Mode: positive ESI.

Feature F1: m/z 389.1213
large, > 40 %: [389.1216 [C20H21O8+ precursor]]
medium, 10–40 %: [359.0724 [C18H15O8+ (C2H6 lost)]]
small, ≤ 10 %: [163.0716 167.0295 169.0104 191.0746 197.0004 241.1312 311.0532 [C17H11O6+ (C3H10O2 lost)] 315.0534 316.0505 326.0331 328.0886 331.0777 [C17H15O7+ (C3H6O lost)] 335.9124 340.8502 341.0680 346.4261 360.0778 373.0889 [C19H17O8+ (CH4 lost)] 374.0993 375.1060 [C19H19O8+ (CH2 lost)]]
Result: Likely formula C20H20O8 ([M+H]+, ion C20H21O8+). Class: Flavonoids. Confidence 0.97. Retention 6.0 min.
Possible structures for C20H20O8 [M+H]+ (probability): 5-Demethylnobiletin, COc1ccc(-c2cc(=O)c3c(O)c(OC)c(OC)c(OC)c3o2)cc1OC: 0.28; UNII-8YB4C23QVN, COc1ccc(-c2cc(=O)c3c(OC)c(OC)c(O)c(OC)c3o2)cc1OC: 0.05; COc1ccc(-c2cc(=O)c3c(OC)c(OC)c(OC)c(O)c3o2)cc1OC: 0.03; something else: 0.64

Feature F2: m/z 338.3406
large, > 40 %: [338.3409 [C22H44NO+ precursor]]
medium, 10–40 %: [321.3156 [C22H41O+ (NH3 lost)]]
small, ≤ 10 %: [83.0866 [C6H11+] 95.0853 [C7H11+] 97.1008 [C7H13+] 109.0992 111.1122 114.0906 [C6H12NO+] 125.0935 128.1052 [C7H14NO+] 135.1143 139.1107 [C9H15O+] 142.1183 149.1345 156.1363 [C9H18NO+] 198.1827 [C12H24NO+] 226.2193 247.2371 282.2788 [C18H36NO+ (C4H8 lost)] 303.3026 [C22H39+ (H2O + NH3 lost)] 304.3103 322.3114 [C21H40NO+ (CH4 lost)]]
Result: Likely formula C22H43NO ([M+H]+, ion C22H44NO+). Class: Fatty Acyls. Confidence 0.97. Retention 11.4 min.

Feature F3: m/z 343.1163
large, > 40 %: [343.1163 [C19H19O6+ precursor]]
medium, 10–40 %: [313.0674 [C17H13O6+ (C2H6 lost)]]
small, ≤ 10 %: [153.0158 239.0644 242.0533 252.0737 256.0721 280.0669 281.0780 [C17H13O4+ (C2H6O2 lost)] 282.0908 285.0743 [C16H13O5+ (C3H6O lost)] 286.0745 297.0735 [C17H13O5+ (C2H6O lost)] 299.0901 [C17H15O5+ (C2H4O lost)] 309.0780 310.0844 311.0566 311.0737 314.0749 327.0861 [C18H15O6+ (CH4 lost)] 328.0906]
Result: Tentative: Scutellarein tetramethyl ether (C19H18O6, [M+H]+), c1c(OC)c(OC)c(OC)c2c(=O)cc(-c3ccc(OC)cc3)oc12, or a close isomer. The isomer 7,3',4',5'-tetramethoxyflavone (COc1ccc2c(=O)cc(-c3cc(OC)c(OC)c(OC)c3)oc2c1) fits about as well. Compound class: Flavonoids. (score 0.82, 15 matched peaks). Retention 5.3 min.

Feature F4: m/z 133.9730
large, > 40 %: [115.9621 [C3H2NS2+ (H2O lost)]]
medium, 10–40 %: [101.0162 118.9659 123.9616]
small, ≤ 10 %: [92.9419 94.9460 117.9593 128.9209]
Result: Likely formula C3H3NOS2 ([M+H]+, ion C3H4NOS2+). Confidence 0.95. Retention 14.6 min.

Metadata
Organism or sample type: Citrus sinensis
Mass spectrometer: maXis 4G
Extract: ethanol (100%)
Material: leaf
Title: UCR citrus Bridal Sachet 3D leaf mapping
